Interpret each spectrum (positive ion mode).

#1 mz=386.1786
strong (>30%): 231.1001 245.1155 [C15H17O3+] 259.0951 [C15H15O4+] 263.1259 [C15H19O4+] 273.1107 [C16H17O4+] 291.1210 [C16H19O5+ (C2H9NO3 lost)] 305.1368 [C17H21O5+ (CH7NO3 lost)] 309.1317 [C16H21O6+ (C2H7NO2 lost)] 319.1159 [C17H19O6+ (CH9NO2 lost)] 323.1471 [C17H23O6+ (CH5NO2 lost)] 333.1313 [C18H21O6+ (2 H2O + NH3 lost)] 337.1259 [C17H21O7+ (CH7NO lost)] 351.1417 [C18H23O7+ (H2O + NH3 lost)] 369.1522 [C18H25O8+ (NH3 lost)]
Annotation?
Likely formula C18H24O8 ([M+NH4]+, ion C18H28NO8+). RT = 345 s

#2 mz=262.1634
strong (>30%): 167.1057 [C10H15O2+ (C2H9NO3 lost)] 195.1005 [C11H15O3+ (CH9NO2 lost)]
medium (5-30%): 95.0849 [C7H11+] 107.0849 [C8H11+] 121.1004 [C9H13+] 131.0848 [C10H11+] 139.1112 [C9H15O+] 149.0953 [C10H13O+] 177.0901 [C11H13O2+ (CH11NO3 lost)] 181.1213 [C11H17O2+ (CH7NO3 lost)] 209.1161 [C12H17O3+ (2 H2O + NH3 lost)] 213.1109 [C11H17O4+ (CH7NO lost)] 227.1263 [C12H19O4+ (H2O + NH3 lost)] 231.1215 [C11H19O5+ (CH5N lost)]
Identity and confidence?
Likely formula C12H20O5 ([M+NH4]+, ion C12H24NO5+). RT = 345 s

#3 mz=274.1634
strong (>30%): 101.0592 [C5H9O2+] 129.0539 [C6H9O3+] 161.0951 [C11H13O+] 179.1056 [C11H15O2+ (C2H9NO3 lost)] 207.1004 [C12H15O3+ (CH9NO2 lost)] 225.1109 [C12H17O4+ (CH7NO lost)] 239.1264 [C13H19O4+ (H2O + NH3 lost)] 243.1214 [C12H19O5+ (CH5N lost)] 257.1368 [C13H21O5+ (NH3 lost)]
medium (5-30%): 104.0700 113.0590 [C6H9O2+] 189.0901 [C12H13O2+ (CH11NO3 lost)] 200.1633 [C11H22NO2+ (C2H2O3 lost)] 242.1367 [C12H20NO4+ (CH4O lost)]
Identity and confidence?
Ion formula C13H24NO5+; adduct and structure open. RT = 348 s

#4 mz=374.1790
strong (>30%): 219.1006 247.0947 [C14H15O4+] 261.1108 [C15H17O4+] 265.1056 [C14H17O5+] 279.1213 [C15H19O5+ (C2H9NO3 lost)] 293.1367 [C16H21O5+ (CH7NO3 lost)] 297.1317 [C15H21O6+ (C2H7NO2 lost)] 307.1158 [C16H19O6+ (CH9NO2 lost)] 311.1473 [C16H23O6+ (CH5NO2 lost)] 321.1313 [C17H21O6+ (2 H2O + NH3 lost)] 325.1256 [C16H21O7+ (CH7NO lost)] 339.1414 [C17H23O7+ (H2O + NH3 lost)] 342.1437 357.1534
What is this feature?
Ion formula C17H28NO8+; adduct and structure open. RT = 346 s

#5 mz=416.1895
strong (>30%): 261.1105 289.1058 [C16H17O5+] 303.1215 [C17H19O5+] 307.1164 [C16H19O6+] 321.1317 [C17H21O6+ (C2H9NO3 lost)] 331.1154 [C18H19O6+ (CH11NO3 lost)] 335.1473 [C18H23O6+ (CH7NO3 lost)] 349.1266 [C18H21O7+ (CH9NO2 lost)] 363.1406 367.1368 [C18H23O8+ (CH7NO lost)] 381.1521 [C19H25O8+ (H2O + NH3 lost)] 399.1632 [C19H27O9+ (NH3 lost)]
medium (5-30%): 247.0956 339.1432
Best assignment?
Ion formula C19H30NO9+; adduct and structure open. RT = 338 s

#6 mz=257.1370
strong (>30%): 101.0592 [C5H9O2+] 129.0539 [C6H9O3+] 161.0952 [C11H13O+ (C2H8O4 lost)] 165.0901 [C10H13O2+ (C3H8O3 lost)] 179.1057 [C11H15O2+ (C2H6O3 lost)] 207.1005 [C12H15O3+ (CH6O2 lost)]
medium (5-30%): 113.0591 [C6H9O2+] 119.0849 [C9H11+] 137.0591 [C8H9O2+] 137.0954 [C9H13O+] 189.0901 [C12H13O2+ (CH8O3 lost)] 197.1160 [C11H17O3+ (C2H4O2 lost)] 225.1104 [C12H17O4+ (CH4O lost)] 243.1214 [C12H19O5+ (CH2 lost)]
What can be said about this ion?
Ion formula C13H21O5+; adduct and structure open. RT = 348 s

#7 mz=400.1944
strong (>30%): 287.1263 [C17H19O4+] 305.1364 [C17H21O5+ (C2H9NO3 lost)] 319.1520 [C18H23O5+ (CH7NO3 lost)] 333.1310 [C18H21O6+ (CH9NO2 lost)] 347.1472 [C19H23O6+ (2 H2O + NH3 lost)] 351.1421 [C18H23O7+ (CH7NO lost)] 365.1574 [C19H25O7+ (H2O + NH3 lost)] 383.1714
medium (5-30%): 245.1152 305.1000 [C16H17O6+ (C3H13NO2 lost)] 337.1283 337.1588 365.1194 383.1238
Annotation?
Likely formula C19H26O8 ([M+NH4]+, ion C19H30NO8+). RT = 342 s

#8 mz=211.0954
strong (>30%): 151.0745 [C9H11O2+ (C2H4O2 lost)] 179.0693 [C10H11O3+ (CH4O lost)]
medium (5-30%): 95.0850 [C7H11+] 101.0592 [C5H9O2+] 105.0693 [C8H9+] 107.0849 [C8H11+] 109.0642 [C7H9O+] 123.0798 [C8H11O+ (C3H4O3 lost)] 133.0641 [C9H9O+ (C2H6O3 lost)] 137.0591 [C8H9O2+ (C3H6O2 lost)] 137.0954 [C9H13O+ (C2H2O3 lost)] 151.1109 179.1046 211.0951 [C11H15O4+ (precursor)]
Annotation?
Ion formula C11H15O4+; adduct and structure open. RT = 339 s

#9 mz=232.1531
strong (>30%): 129.0903 [C7H13O2+] 155.1057 [C9H15O2+ (C2H7NO2 lost)] 197.1161 [C11H17O3+ (H2O + NH3 lost)] 215.1266 [C11H19O4+ (NH3 lost)]
medium (5-30%): 95.0850 [C7H11+] 97.0642 [C6H9O+] 101.0955 [C6H13O+] 113.0954 [C7H13O+] 137.0954 [C9H13O+ (C2H9NO3 lost)] 139.0747 [C8H11O2+ (C3H11NO2 lost)] 140.0779 157.0850 [C8H13O3+ (C3H9NO lost)] 167.0693 168.0727
What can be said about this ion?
Likely formula C11H18O4 ([M+NH4]+, ion C11H22NO4+). RT = 346 s

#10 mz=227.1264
strong (>30%): 85.0279 [C4H5O2+] 107.0849 [C8H11+] 113.0590 [C6H9O2+] 121.1004 [C9H13+] 123.0797 [C8H11O+] 135.0797 [C9H11O+ (C3H8O3 lost)] 149.0953 [C10H13O+ (C2H6O3 lost)] 167.0697 [C9H11O3+ (C3H8O lost)] 167.1057 [C10H15O2+ (C2H4O2 lost)] 169.0851 [C9H13O3+ (C3H6O lost)] 177.0901 [C11H13O2+ (CH6O2 lost)] 195.1008 [C11H15O3+ (CH4O lost)] 212.9774
medium (5-30%): 153.0901 [C9H13O2+ (C3H6O2 lost)]
Annotation?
Ion formula C12H19O4+; adduct and structure open. RT = 347 s

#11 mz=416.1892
strong (>30%): 271.0948 [C16H15O4+] 289.1055 [C16H17O5+] 303.1210 [C17H19O5+] 307.1158 [C16H19O6+] 321.1318 [C17H21O6+ (C2H9NO3 lost)] 331.1155 [C18H19O6+ (CH11NO3 lost)] 335.1422 339.1425 [C17H23O7+ (C2H7NO2 lost)] 349.1264 [C18H21O7+ (CH9NO2 lost)] 353.1577 [C18H25O7+ (CH5NO2 lost)] 363.1412 [C19H23O7+ (2 H2O + NH3 lost)] 367.1370 [C18H23O8+ (CH7NO lost)] 381.1523 [C19H25O8+ (H2O + NH3 lost)] 399.1656
What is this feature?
Likely formula C19H26O9 ([M+NH4]+, ion C19H30NO9+). RT = 349 s

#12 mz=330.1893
strong (>30%): 109.0642 [C7H9O+] 165.0901 [C10H13O2+] 245.1159 [C15H17O3+ (CH11NO3 lost)] 263.1263 [C15H19O4+ (CH9NO2 lost)] 295.1525 [C16H23O5+ (H2O + NH3 lost)]
medium (5-30%): 153.0536 [C8H9O3+] 167.0694 [C9H11O3+] 203.1057 [C13H15O2+] 217.1209 [C14H17O2+] 227.1058 [C15H15O2+] 277.1420 [C16H21O4+ (2 H2O + NH3 lost)] 281.1006 281.1365 [C15H21O5+ (CH7NO lost)] 313.1265
Annotation?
Likely formula C16H24O6 ([M+NH4]+, ion C16H28NO6+). RT = 344 s

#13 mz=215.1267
strong (>30%): 123.0797 [C8H11O+ (C3H8O3 lost)] 151.0745 [C9H11O2+ (C2H8O2 lost)]
medium (5-30%): 81.0694 [C6H9+] 95.0849 [C7H11+] 105.0693 [C8H9+] 111.0434 [C6H7O2+] 119.0848 [C9H11+ (C2H8O4 lost)] 133.0640 [C9H9O+ (C2H10O3 lost)] 137.0953 [C9H13O+ (C2H6O3 lost)] 155.1055 [C9H15O2+ (C2H4O2 lost)] 165.0900 [C10H13O2+ (CH6O2 lost)] 183.1006 [C10H15O3+ (CH4O lost)]
weak (<5%): 109.1005 141.0902 [C8H13O2+ (C3H6O2 lost)]
Annotation?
Ion formula C11H19O4+; adduct and structure open. RT = 341 s

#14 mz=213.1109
strong (>30%): 99.0435 [C5H7O2+] 107.0849 [C8H11+] 135.0797 [C9H11O+ (C2H6O3 lost)] 139.0746 [C8H11O2+ (C3H6O2 lost)] 141.0539 [C7H9O3+ (C4H8O lost)] 153.0901 [C9H13O2+ (C2H4O2 lost)] 163.0744 [C10H11O2+ (CH6O2 lost)] 181.0848 [C10H13O3+ (CH4O lost)]
medium (5-30%): 93.0693 [C7H9+] 95.0849 [C7H11+] 109.0278 [C6H5O2+] 113.0590 [C6H9O2+] 121.0640 [C8H9O+ (C3H8O3 lost)] 213.1102 [C11H17O4+ (precursor)]
Best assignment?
Ion formula C11H17O4+; adduct and structure open. RT = 348 s

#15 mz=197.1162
strong (>30%): 119.0848 [C9H11+ (C2H6O3 lost)] 123.0797 [C8H11O+ (C3H6O2 lost)] 137.0954 [C9H13O+ (C2H4O2 lost)] 151.1109 [C10H15O+ (CH2O2 lost)] 179.1056 [C11H15O2+ (H2O lost)] 197.1161 [C11H17O3+ (precursor)]
medium (5-30%): 87.0435 95.0849 [C7H11+] 109.0641 [C7H9O+ (C4H8O2 lost)] 109.1005 [C8H13+ (C3H4O3 lost)] 133.1005 [C10H13+ (CH2O2 + H2O lost)] 137.0591 [C8H9O2+ (C3H8O lost)] 161.0951 [C11H13O+ (2 H2O lost)] 165.0900 [C10H13O2+ (CH4O lost)]
Best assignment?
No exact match. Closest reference: Methyl jasmonate, CCC=CCC1C(=O)CCC1CC(=O)OC ([M+H]+ 225.1485), shifted by -28.0313 (-C2H4). Formula C11H16O3, [M+H]+. The link is tentative. RT = 339 s

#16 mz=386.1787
strong (>30%): 72.0813 231.1004 245.1160 [C15H17O3+] 273.1111 [C16H17O4+] 291.1213 [C16H19O5+ (C2H9NO3 lost)] 305.1368 [C17H21O5+ (CH7NO3 lost)] 309.1317 [C16H21O6+ (C2H7NO2 lost)] 319.1161 [C17H19O6+ (CH9NO2 lost)] 323.1480 [C17H23O6+ (CH5NO2 lost)] 337.1264 [C17H21O7+ (CH7NO lost)] 351.1419 [C18H23O7+ (H2O + NH3 lost)] 369.1507
medium (5-30%): 333.1307 [C18H21O6+ (2 H2O + NH3 lost)] 351.1792
Identity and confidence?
Ion formula C18H28NO8+; adduct and structure open. RT = 338 s

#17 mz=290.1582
strong (>30%): 119.0848 [C9H11+] 129.0902 [C7H13O2+] 135.0796 [C9H11O+] 163.0745 [C10H11O2+] 167.1057 [C10H15O2+] 195.1006 [C11H15O3+ (C2H9NO3 lost)] 213.1109 [C11H17O4+ (C2H7NO2 lost)] 223.0954 [C12H15O4+ (CH9NO2 lost)] 227.1263 [C12H19O4+ (CH5NO2 lost)] 241.1057 [C12H17O5+ (CH7NO lost)] 255.1211 [C13H19O5+ (H2O + NH3 lost)]
medium (5-30%): 123.0798 [C8H11O+] 149.0952 [C10H13O+] 151.1108 [C10H15O+]
Which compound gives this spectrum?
Ion formula C13H24NO6+; adduct and structure open. RT = 347 s

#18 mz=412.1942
strong (>30%): 299.1267 [C18H19O4+] 317.1365 [C18H21O5+ (C2H9NO3 lost)] 331.1523 [C19H23O5+ (CH7NO3 lost)] 345.1316 [C19H21O6+ (CH9NO2 lost)] 349.1629 [C19H25O6+ (CH5NO2 lost)] 359.1469 [C20H23O6+ (2 H2O + NH3 lost)] 363.1419 [C19H23O7+ (CH7NO lost)] 377.1583 [C20H25O7+ (H2O + NH3 lost)] 395.1708
medium (5-30%): 257.1159 271.1315 [C17H19O3+] 335.1468 [C18H23O6+ (C2H7NO2 lost)] 380.1281 395.1284
Best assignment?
Likely formula C20H26O8 ([M+NH4]+, ion C20H30NO8+). RT = 340 s

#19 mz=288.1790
strong (>30%): 114.0907 [C6H12NO+] 224.1267 [C12H18NO3+ (C2H8O2 lost)] 256.1528 [C13H22NO4+ (CH4O lost)]
medium (5-30%): 69.0695 [C5H9+] 96.0802 [C6H10N+] 111.0434 [C6H7O2+] 115.0745 [C6H11O2+] 129.0903 [C7H13O2+] 143.0694 [C7H11O3+] 146.1167 [C7H16NO2+] 178.1215 [C11H16NO+] 206.1164 [C12H16NO2+ (C2H10O3 lost)] 228.1580 [C12H22NO3+ (C2H4O2 lost)] 288.1768 [C14H26NO5+ (precursor)]
Best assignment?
Likely formula C14H25NO5 ([M+H]+, ion C14H26NO5+). Class: Fatty Acyls. RT = 341 s.
Candidates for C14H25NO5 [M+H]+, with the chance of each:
  COC(=O)CCCCCNC(=O)CCCCCC(=O)O (in silico) (0.10)
  COC(=O)CCCCCNC(=O)CCCCC(=O)OC (in silico) (0.05)
  not listed (0.85)

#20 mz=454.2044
strong (>30%): 313.1418 [C19H21O4+] 341.1363 [C20H21O5+] 359.1474 [C20H23O6+ (C2H9NO3 lost)] 373.1644 387.1422 [C21H23O7+ (CH9NO2 lost)] 391.1772 401.1550 405.1554 419.1671 [C22H27O8+ (H2O + NH3 lost)] 437.1864
medium (5-30%): 281.1156 345.1310 [C19H21O6+] 359.1101 [C19H19O7+ (C3H13NO2 lost)] 377.1602
What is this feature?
Likely formula C22H28O9 ([M+NH4]+, ion C22H32NO9+). RT = 348 s

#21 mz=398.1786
strong (>30%): 257.1161 [C16H17O3+] 275.1263 [C16H19O4+] 285.1109 [C17H17O4+] 289.1053 [C16H17O5+] 303.1214 [C17H19O5+ (C2H9NO3 lost)] 317.1363 [C18H21O5+ (CH7NO3 lost)] 321.1316 [C17H21O6+ (C2H7NO2 lost)] 331.1159 [C18H19O6+ (CH9NO2 lost)] 335.1468 [C18H23O6+ (CH5NO2 lost)] 345.1684 349.1258 [C18H21O7+ (CH7NO lost)] 363.1411 [C19H23O7+ (H2O + NH3 lost)] 363.1788 381.1497
Which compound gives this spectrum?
Ion formula C19H28NO8+; adduct and structure open. RT = 344 s

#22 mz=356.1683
strong (>30%): 261.1104 [C15H17O4+ (C2H9NO3 lost)] 264.1215 [C14H18NO4+ (C3H8O3 lost)] 279.1209 [C15H19O5+ (C2H7NO2 lost)] 289.1053 [C16H17O5+ (CH9NO2 lost)] 293.1364 [C16H21O5+ (CH5NO2 lost)] 307.1164 [C16H19O6+ (CH7NO lost)] 321.1310 [C17H21O6+ (H2O + NH3 lost)] 321.1678 324.1424 [C16H22NO6+ (CH4O lost)] 339.1413 [C17H23O7+ (NH3 lost)]
medium (5-30%): 203.1052 [C13H15O2+] 233.1156 [C14H17O3+] 339.1786 356.1706 [C17H26NO7+ (precursor)]
Annotation?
Ion formula C17H26NO7+; adduct and structure open. RT = 345 s

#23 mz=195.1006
strong (>30%): 107.0849 [C8H11+ (C3H4O3 lost)] 135.0797 [C9H11O+ (C2H4O2 lost)] 153.0901 [C9H13O2+ (C2H2O lost)] 163.0743 [C10H11O2+ (CH4O lost)] 195.1004 [C11H15O3+ (precursor)]
medium (5-30%): 79.0538 [C6H7+] 93.0694 [C7H9+] 121.0640 [C8H9O+ (C3H6O2 lost)] 121.1004 [C9H13+ (C2H2O3 lost)] 135.1159 137.0590 [C8H9O2+ (C3H6O lost)] 149.0953 [C10H13O+ (CH2O2 lost)] 167.1056 [C10H15O2+ (CO lost)] 177.0900 [C11H13O2+ (H2O lost)]
Identity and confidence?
Ion formula C11H15O3+; adduct and structure open. RT = 346 s

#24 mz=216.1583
strong (>30%): 163.1107 [C11H15O+ (2 H2O + NH3 lost)] 181.1212 [C11H17O2+ (H2O + NH3 lost)]
medium (5-30%): 57.0335 [C3H5O+] 107.0849 [C8H11+] 121.1005 [C9H13+ (C2H9NO3 lost)] 125.0954 [C8H13O+ (C3H9NO2 lost)] 135.1160 [C10H15+ (CH7NO3 lost)] 145.1004 [C11H13+ (H9NO3 lost)] 199.1317 [C11H19O3+ (NH3 lost)]
weak (<5%): 105.0693 119.0848 184.1322
Identity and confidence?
Likely formula C11H18O3 ([M+NH4]+, ion C11H22NO3+). RT = 344 s.
Candidates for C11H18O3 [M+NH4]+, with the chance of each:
  CCC(=O)CCCCC1CCC(=O)O1 (in silico) (0.13)
  5-(6-oxoheptyl)oxolan-2-one, CC(=O)CCCCCC1CCC(=O)O1 (0.06)
  not listed (0.81)

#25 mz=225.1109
strong (>30%): 123.0797 [C8H11O+] 167.1057 [C10H15O2+ (C2H2O2 lost)] 193.0849 [C11H13O3+ (CH4O lost)]
medium (5-30%): 99.0435 [C5H7O2+] 107.0849 [C8H11+] 125.0953 [C8H13O+] 137.0226 [C7H5O3+ (C5H12O lost)] 137.0954 [C9H13O+ (C3H4O3 lost)] 147.1160 [C11H15+ (CH2O4 lost)] 149.0953 [C10H13O+ (C2H4O3 lost)] 165.0901 [C10H13O2+ (C2H4O2 lost)] 179.1055 [C11H15O2+ (CH2O2 lost)] 207.1002 [C12H15O3+ (H2O lost)] 225.1103 [C12H17O4+ (precursor)]
What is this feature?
Ion formula C12H17O4+; adduct and structure open. RT = 349 s

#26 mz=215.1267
strong (>30%): 97.0642 [C6H9O+] 129.0902 [C7H13O2+ (C4H6O2 lost)] 155.1057 [C9H15O2+ (C2H4O2 lost)]
medium (5-30%): 69.0695 [C5H9+] 71.0488 [C4H7O+] 95.0849 [C7H11+] 101.0955 [C6H13O+] 109.0643 [C7H9O+] 113.0954 [C7H13O+] 137.0953 [C9H13O+ (C2H6O3 lost)] 157.0851 [C8H13O3+ (C3H6O lost)] 197.1161 [C11H17O3+ (H2O lost)]
weak (<5%): 123.0797 [C8H11O+ (C3H8O3 lost)] 165.0901 [C10H13O2+ (CH6O2 lost)]
Which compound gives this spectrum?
Ion formula C11H19O4+; adduct and structure open. RT = 346 s

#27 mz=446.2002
strong (>30%): 273.1107 291.1213 305.1371 [C17H21O5+] 319.1156 [C17H19O6+] 333.1306 [C18H21O6+] 337.1265 [C17H21O7+] 347.1104 [C18H19O7+ (C2H13NO3 lost)] 351.1419 [C18H23O7+ (C2H9NO3 lost)] 361.1252 [C19H21O7+ (CH11NO3 lost)] 365.1584 [C19H25O7+ (CH7NO3 lost)] 379.1363 [C19H23O8+ (CH9NO2 lost)] 393.1535 397.1482 [C19H25O9+ (CH7NO lost)] 411.1654
Annotation?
Likely formula C20H28O10 ([M+NH4]+, ion C20H32NO10+). RT = 340 s

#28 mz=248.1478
strong (>30%): 139.0746 [C8H11O2+] 167.0693 [C9H11O3+ (C2H11NO2 lost)] 199.0954 [C10H15O4+ (CH7NO lost)]
medium (5-30%): 93.0694 [C7H9+] 121.0641 [C8H9O+] 171.1005 [C9H15O3+ (C2H7NO2 lost)]
weak (<5%): 111.0798 [C7H11O+] 153.0901 [C9H13O2+ (C2H9NO3 lost)]
What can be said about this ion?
Likely formula C11H18O5 ([M+NH4]+, ion C11H22NO5+). RT = 343 s

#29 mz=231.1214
strong (>30%): 139.0746 [C8H11O2+ (C3H8O3 lost)] 167.0693 [C9H11O3+ (C2H8O2 lost)]
medium (5-30%): 93.0693 [C7H9+] 111.0798 [C7H11O+] 121.0640 [C8H9O+] 171.1006 [C9H15O3+ (C2H4O2 lost)] 199.0953 [C10H15O4+ (CH4O lost)]
weak (<5%): 153.0901 [C9H13O2+ (C2H6O3 lost)]
Annotation?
Likely formula C11H18O5 ([M+H]+, ion C11H19O5+). RT = 342 s.
Candidates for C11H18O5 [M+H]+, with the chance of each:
  dimethyl 4-oxononanedioate, COC(=O)CCCCC(=O)CCC(=O)OC (0.18)
  not listed (0.82)

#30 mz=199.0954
strong (>30%): 139.0746 [C8H11O2+ (C2H4O2 lost)] 167.0693 [C9H11O3+ (CH4O lost)]
medium (5-30%): 93.0693 [C7H9+] 111.0798 [C7H11O+ (C3H4O3 lost)] 121.0641 [C8H9O+ (C2H6O3 lost)]
weak (<5%): 55.0178 [C3H3O+] 83.0850 [C6H11+] 115.0383 149.0588 [C9H9O2+ (CH6O2 lost)]
Annotation?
Ion formula C10H15O4+; adduct and structure open. RT = 342 s

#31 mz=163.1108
strong (>30%): 107.0849 [C8H11+ (C3H4O lost)] 163.1107 [C11H15O+ (precursor)]
medium (5-30%): 57.0335 [C3H5O+] 79.0538 [C6H7+ (C5H8O lost)] 93.0694 [C7H9+ (C4H6O lost)] 105.0693 [C8H9+ (C3H6O lost)] 117.0692 [C9H9+ (C2H6O lost)] 119.0849 [C9H11+ (C2H4O lost)] 121.0641 [C8H9O+ (C3H6 lost)] 121.1005 [C9H13+ (C2H2O lost)] 135.0797 [C9H11O+ (C2H4 lost)] 135.1160 [C10H15+ (CO lost)] 139.9813 145.1004 [C11H13+ (H2O lost)]
Identity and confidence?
Ion formula C11H15O+; adduct and structure open. May be an in-source fragment. RT = 345 s

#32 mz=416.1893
strong (>30%): 261.1109 289.1052 [C16H17O5+] 303.1214 [C17H19O5+] 307.1161 [C16H19O6+] 321.1318 [C17H21O6+ (C2H9NO3 lost)] 331.1154 [C18H19O6+ (CH11NO3 lost)] 335.1475 [C18H23O6+ (CH7NO3 lost)] 339.1425 [C17H23O7+ (C2H7NO2 lost)] 349.1245 353.1575 [C18H25O7+ (CH5NO2 lost)] 363.1405 367.1369 [C18H23O8+ (CH7NO lost)] 381.1514 [C19H25O8+ (H2O + NH3 lost)] 399.1626 [C19H27O9+ (NH3 lost)]
Identity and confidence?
Likely formula C19H26O9 ([M+NH4]+, ion C19H30NO9+). RT = 343 s

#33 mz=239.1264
strong (>30%): 119.0849 [C9H11+] 123.0797 [C8H11O+] 125.0953 [C8H13O+] 137.0953 [C9H13O+] 151.0745 [C9H11O2+ (C4H8O2 lost)] 161.0951 [C11H13O+ (C2H6O3 lost)] 165.0900 [C10H13O2+ (C3H6O2 lost)] 179.0694 [C10H11O3+ (C3H8O lost)] 179.1055 [C11H15O2+ (C2H4O2 lost)] 193.1210 [C12H17O2+ (CH2O2 lost)] 207.1003 [C12H15O3+ (CH4O lost)] 221.1157 [C13H17O3+ (H2O lost)] 221.2000 239.1259 [C13H19O4+ (precursor)]
Annotation?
Ion formula C13H19O4+; adduct and structure open. RT = 346 s

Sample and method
Listed for the study as a whole: environmental samples, Synechococcus
Acquired on: Q Exactive Plus
Preparation in this study: Solid-phase extraction (PPL) of marine DOM; reversed-phase LC-MS/MS, positive mode, Q Exactive Plus.
Study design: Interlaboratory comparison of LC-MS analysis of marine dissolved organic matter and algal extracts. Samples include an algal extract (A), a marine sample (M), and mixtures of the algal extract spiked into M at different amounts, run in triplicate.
Material: marine dissolved organic matter mixed with algal extract
Method: positive mode MS2, Q Exactive Plus
Study: DOM Inter-Laboratory-LCMS-2021-Lab030
Keywords: DOM, Interlab study
